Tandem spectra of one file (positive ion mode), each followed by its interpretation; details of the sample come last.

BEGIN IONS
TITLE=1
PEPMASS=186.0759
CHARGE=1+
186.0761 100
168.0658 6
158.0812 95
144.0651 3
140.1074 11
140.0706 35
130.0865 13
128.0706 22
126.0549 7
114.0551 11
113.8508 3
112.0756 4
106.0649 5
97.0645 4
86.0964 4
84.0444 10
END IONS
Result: Level 3: related to the [M+H]+ ion of 4-Hydroxy-2,5-Dimethylfuran-3(2h)-One, CC1=C(O)C(=O)C(C)O1, with +C2H3NO (+57.0215 Da). Formula C8H11NO4, [M+H]+. The link is tentative. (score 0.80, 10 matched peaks). Retention 285 s.
Peaks:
  84.0444 C4H6NO+
  112.0756 C6H10NO+ (C2H2O3 lost)
  114.0551 C5H8NO2+ (C3H4O2 lost)
  128.0706 C6H10NO2+ (C2H2O2 lost)
  140.0706 C7H10NO2+ (CH2O2 lost)
  144.0651 C6H10NO3+ (C2H2O lost)
  158.0812 C7H12NO3+ (CO lost)
  168.0658 C8H10NO3+ (H2O lost)
  186.0761 precursor

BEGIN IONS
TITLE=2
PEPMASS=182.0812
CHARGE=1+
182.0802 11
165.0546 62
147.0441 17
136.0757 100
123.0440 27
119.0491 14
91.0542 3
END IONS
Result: Neutral formula C9H11NO3 ([M+H]+); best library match Tyrosine, SMILES c1(CC(N)C(=O)O)ccc(O)cc1. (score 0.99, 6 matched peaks). Retention 288 s.
Peaks:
  91.0542 C7H7+ (C2H5NO3 lost)
  119.0491 C8H7O+ (CH5NO2 lost)
  123.0440 C7H7O2+ (C2H5NO lost)
  136.0757 C8H10NO+ (CH2O2 lost)
  147.0441 C9H7O2+ (H2O + NH3 lost)
  165.0546 C9H9O3+ (NH3 lost)
  182.0802 precursor

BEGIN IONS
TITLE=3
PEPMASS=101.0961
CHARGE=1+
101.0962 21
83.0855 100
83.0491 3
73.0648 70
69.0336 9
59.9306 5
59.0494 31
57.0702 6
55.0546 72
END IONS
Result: Ion C6H13O+, likely [M+H]+ of C6H12O; structure open. Estimated probability 0.79. Retention 290 s.
Peaks:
  55.0546 C4H7+ (C2H6O lost)
  57.0702 C4H9+ (C2H4O lost)
  59.0494 C3H7O+ (C3H6 lost)
  73.0648 C4H9O+ (C2H4 lost)
  83.0855 C6H11+ (H2O lost)
  101.0962 precursor

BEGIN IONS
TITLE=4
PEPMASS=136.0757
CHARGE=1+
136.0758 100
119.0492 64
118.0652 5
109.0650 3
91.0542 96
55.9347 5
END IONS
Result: Composition C8H10NO+; not identified further. May be an in-source fragment. Estimated probability 1.00. Retention 290 s.
Peaks:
  91.0542 C7H7+ (CH3NO lost)
  118.0652 C8H8N+ (H2O lost)
  119.0492 C8H7O+ (NH3 lost)
  136.0758 precursor

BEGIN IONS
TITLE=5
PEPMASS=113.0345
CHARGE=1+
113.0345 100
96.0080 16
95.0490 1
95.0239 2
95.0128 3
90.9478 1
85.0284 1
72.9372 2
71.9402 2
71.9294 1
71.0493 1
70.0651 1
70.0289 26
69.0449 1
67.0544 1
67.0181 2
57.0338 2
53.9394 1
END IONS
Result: C4H4N2O2, seen as [M+H]+. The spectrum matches Uracil, O=c1cc[nH]c(=O)[nH]1 (MSI level 2). Compound class: Organoheterocyclic compounds / Diazines. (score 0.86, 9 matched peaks). Retention 291 s.
Peaks:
  69.0449 C3H5N2+ (CO2 lost)
  70.0289 C3H4NO+ (HNCO lost)
  95.0239 C4H3N2O+ (H2O lost)
  96.0080 C4H2NO2+ (NH3 lost)
  113.0345 precursor

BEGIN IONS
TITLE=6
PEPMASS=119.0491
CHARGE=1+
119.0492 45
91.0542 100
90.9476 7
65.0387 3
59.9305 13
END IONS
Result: Composition C8H7O+; not identified further. May be an in-source fragment. Estimated probability 1.00. Retention 291 s.
Peaks:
  91.0542 C7H7+ (CO lost)
  119.0492 precursor

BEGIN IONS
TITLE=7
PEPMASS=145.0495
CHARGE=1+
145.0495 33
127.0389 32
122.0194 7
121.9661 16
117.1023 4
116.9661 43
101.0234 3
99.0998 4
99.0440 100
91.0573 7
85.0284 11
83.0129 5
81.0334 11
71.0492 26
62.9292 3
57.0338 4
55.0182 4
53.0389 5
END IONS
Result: Composition C6H9O4+; not identified further. Estimated probability 1.00. Retention 292 s.
Peaks:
  53.0389 C4H5+ (C2H4O4 lost)
  55.0182 C3H3O+ (C3H6O3 lost)
  57.0338 C3H5O+ (C3H4O3 lost)
  71.0492 C4H7O+ (C2H2O3 lost)
  81.0334 C5H5O+ (CH2O2 + H2O lost)
  83.0129 C4H3O2+ (C2H6O2 lost)
  85.0284 C4H5O2+ (C2H4O2 lost)
  99.0440 C5H7O2+ (CH2O2 lost)
  127.0389 C6H7O3+ (H2O lost)
  145.0495 precursor

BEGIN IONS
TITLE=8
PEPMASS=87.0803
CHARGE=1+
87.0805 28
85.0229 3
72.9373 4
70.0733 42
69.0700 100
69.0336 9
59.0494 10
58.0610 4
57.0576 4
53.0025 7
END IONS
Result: Ion C5H11O+, likely [M+H]+ of C5H10O; structure open. Class: Organooxygen compounds. Estimated probability 0.99. Retention 294 s.
Peaks:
  59.0494 C3H7O+ (C2H4 lost)
  69.0700 C5H9+ (H2O lost)
  87.0805 precursor
Candidates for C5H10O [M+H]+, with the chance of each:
  18% Cyclopentanol, OC1CCCC1
  10% Isoprenol, C=C(C)CCO
  6% 2-methyl-3-buten-2-ol, C=CC(C)(C)O
  5% Pentanal, CCCCC=O
  4% 4-penten-2-ol, C=CCC(C)O
  57% other

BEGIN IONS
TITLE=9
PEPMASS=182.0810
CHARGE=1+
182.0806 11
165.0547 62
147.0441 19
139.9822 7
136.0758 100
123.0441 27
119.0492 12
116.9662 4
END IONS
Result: Tyrosine, C9H11NO3, [M+H]+, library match (level 2). SMILES NC(Cc1ccc(O)cc1)C(=O)O. Class: Organic acids and derivatives > Carboxylic acids and derivatives. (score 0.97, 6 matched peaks). Retention 295 s.
Peaks:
  119.0492 C8H7O+ (CH5NO2 lost)
  123.0441 C7H7O2+ (C2H5NO lost)
  136.0758 C8H10NO+ (CH2O2 lost)
  147.0441 C9H7O2+ (H2O + NH3 lost)
  165.0547 C9H9O3+ (NH3 lost)
  182.0806 precursor

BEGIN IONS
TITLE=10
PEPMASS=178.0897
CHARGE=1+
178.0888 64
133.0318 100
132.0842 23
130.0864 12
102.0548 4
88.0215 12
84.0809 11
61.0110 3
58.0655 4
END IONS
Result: Ion C7H16NO2S+, likely [M+H]+ of C7H15NO2S; structure open. Class: Carboxylic acids and derivatives. Estimated probability 0.99. Retention 296 s.
Peaks:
  84.0809 C5H10N+ (C2H6O2S lost)
  88.0215 C3H6NS+ (C4H10O2 lost)
  130.0864 C6H12NO2+ (CH4S lost)
  132.0842 C6H14NS+ (CH2O2 lost)
  133.0318 C5H9O2S+ (C2H7N lost)
  178.0888 precursor
Candidates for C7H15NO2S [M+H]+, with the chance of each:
  35% 2-(dimethylamino)-4-methylsulfanylbutanoic acid, CSCCC(C(=O)O)N(C)C
  6% 2-(ethylamino)-4-methylsulfanylbutanoic acid, CCNC(CCSC)C(=O)O
  59% other

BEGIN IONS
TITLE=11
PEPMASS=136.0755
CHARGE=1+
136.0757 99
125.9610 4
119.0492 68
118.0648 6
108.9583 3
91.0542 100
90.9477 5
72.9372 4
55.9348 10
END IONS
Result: Composition C8H10NO+; not identified further. May be an in-source fragment. Estimated probability 1.00. Retention 298 s.
Peaks:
  91.0542 C7H7+ (CH3NO lost)
  118.0648 C8H8N+ (H2O lost)
  119.0492 C8H7O+ (NH3 lost)
  136.0757 precursor

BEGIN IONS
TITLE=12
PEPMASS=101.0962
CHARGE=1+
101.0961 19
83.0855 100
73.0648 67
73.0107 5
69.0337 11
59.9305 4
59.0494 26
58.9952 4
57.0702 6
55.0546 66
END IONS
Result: Ion C6H13O+, likely [M+H]+ of C6H12O; structure open. Estimated probability 0.79. Retention 298 s.
Peaks:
  55.0546 C4H7+ (C2H6O lost)
  57.0702 C4H9+ (C2H4O lost)
  59.0494 C3H7O+ (C3H6 lost)
  73.0648 C4H9O+ (C2H4 lost)
  83.0855 C6H11+ (H2O lost)
  101.0961 precursor

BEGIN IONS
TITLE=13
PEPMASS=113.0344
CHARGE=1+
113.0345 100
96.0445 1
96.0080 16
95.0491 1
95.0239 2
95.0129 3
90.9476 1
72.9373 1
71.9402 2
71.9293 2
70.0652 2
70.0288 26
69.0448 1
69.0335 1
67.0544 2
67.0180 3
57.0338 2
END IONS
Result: [M+H]+ of Uracil (C4H4N2O2); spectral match. O=c1cc[nH]c(=O)[nH]1. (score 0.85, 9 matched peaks). Retention 298 s.
Peaks:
  69.0448 C3H5N2+ (CO2 lost)
  70.0288 C3H4NO+ (HNCO lost)
  95.0239 C4H3N2O+ (H2O lost)
  96.0080 C4H2NO2+ (NH3 lost)
  113.0345 precursor

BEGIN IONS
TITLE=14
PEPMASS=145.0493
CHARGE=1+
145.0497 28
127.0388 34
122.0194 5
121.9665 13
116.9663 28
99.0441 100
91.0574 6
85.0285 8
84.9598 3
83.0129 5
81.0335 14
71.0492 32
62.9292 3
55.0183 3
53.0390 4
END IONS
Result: Composition C6H9O4+; not identified further. Estimated probability 1.00. Retention 299 s.
Peaks:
  71.0492 C4H7O+ (C2H2O3 lost)
  81.0335 C5H5O+ (CH2O2 + H2O lost)
  83.0129 C4H3O2+ (C2H6O2 lost)
  85.0285 C4H5O2+ (C2H4O2 lost)
  99.0441 C5H7O2+ (CH2O2 lost)
  127.0388 C6H7O3+ (H2O lost)
  145.0497 precursor

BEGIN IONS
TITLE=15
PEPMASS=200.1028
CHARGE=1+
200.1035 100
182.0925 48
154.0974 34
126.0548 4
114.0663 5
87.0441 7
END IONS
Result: Ion C8H14N3O3+, likely [M+H]+ of C8H13N3O3; structure open. Class: Carboxylic acids and derivatives. Estimated probability 0.97. Retention 301 s.
Peaks:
  87.0441 C4H7O2+
  114.0663 C4H8N3O+ (C4H6O2 lost)
  126.0548 C6H8NO2+ (C2H6N2O lost)
  154.0974 C7H12N3O+ (CH2O2 lost)
  182.0925 C8H12N3O2+ (H2O lost)
  200.1035 precursor
Candidates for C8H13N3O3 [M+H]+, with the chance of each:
  20% 4-(2-imino-3-methyl-5-oxoimidazolidin-1-yl)butanoic acid, CN1CC(=O)N(CCCC(=O)O)C1=N
  3% CN1CC(=O)NC1=NCCCC(=O)O (in silico)
  77% other

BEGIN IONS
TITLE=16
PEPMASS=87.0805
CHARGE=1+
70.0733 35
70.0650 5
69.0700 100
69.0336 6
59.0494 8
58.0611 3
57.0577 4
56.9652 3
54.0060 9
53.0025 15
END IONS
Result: Ion C5H11O+, likely [M+H]+ of C5H10O; structure open. Class: Organooxygen compounds. Estimated probability 0.98. Retention 302 s.
Peaks:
  59.0494 C3H7O+ (C2H4 lost)
  69.0700 C5H9+ (H2O lost)
Candidates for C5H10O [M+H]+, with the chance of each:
  18% Cyclopentanol, OC1CCCC1
  10% Isoprenol, C=C(C)CCO
  6% 2-methyl-3-buten-2-ol, C=CC(C)(C)O
  5% Pentanal, CCCCC=O
  4% 4-penten-2-ol, C=CCC(C)O
  57% other

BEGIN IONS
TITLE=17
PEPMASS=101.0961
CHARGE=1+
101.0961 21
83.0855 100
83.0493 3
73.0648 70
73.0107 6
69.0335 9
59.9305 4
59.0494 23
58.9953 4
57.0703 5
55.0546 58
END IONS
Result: Ion C6H13O+, likely [M+H]+ of C6H12O; structure open. Estimated probability 0.79. Retention 305 s.
Peaks:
  55.0546 C4H7+ (C2H6O lost)
  57.0703 C4H9+ (C2H4O lost)
  59.0494 C3H7O+ (C3H6 lost)
  73.0648 C4H9O+ (C2H4 lost)
  83.0855 C6H11+ (H2O lost)
  101.0961 precursor

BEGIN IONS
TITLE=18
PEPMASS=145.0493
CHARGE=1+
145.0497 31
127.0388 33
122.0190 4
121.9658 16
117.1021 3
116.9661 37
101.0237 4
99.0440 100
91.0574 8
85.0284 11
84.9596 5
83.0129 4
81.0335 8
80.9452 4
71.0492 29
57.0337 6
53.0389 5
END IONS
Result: Composition C6H9O4+; not identified further. Estimated probability 1.00. Retention 307 s.
Peaks:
  53.0389 C4H5+ (C2H4O4 lost)
  57.0337 C3H5O+ (C3H4O3 lost)
  71.0492 C4H7O+ (C2H2O3 lost)
  81.0335 C5H5O+ (CH2O2 + H2O lost)
  83.0129 C4H3O2+ (C2H6O2 lost)
  85.0284 C4H5O2+ (C2H4O2 lost)
  99.0440 C5H7O2+ (CH2O2 lost)
  101.0237 C4H5O3+ (C2H4O lost)
  127.0388 C6H7O3+ (H2O lost)
  145.0497 precursor

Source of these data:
Organism or sample type: Homo sapiens
Material: stool
Method: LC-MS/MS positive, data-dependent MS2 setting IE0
Treatment: vegan diet
Extract: wet
Project: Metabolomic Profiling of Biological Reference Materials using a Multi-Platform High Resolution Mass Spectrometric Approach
Keywords: Metabolomics, Biofluid
Repository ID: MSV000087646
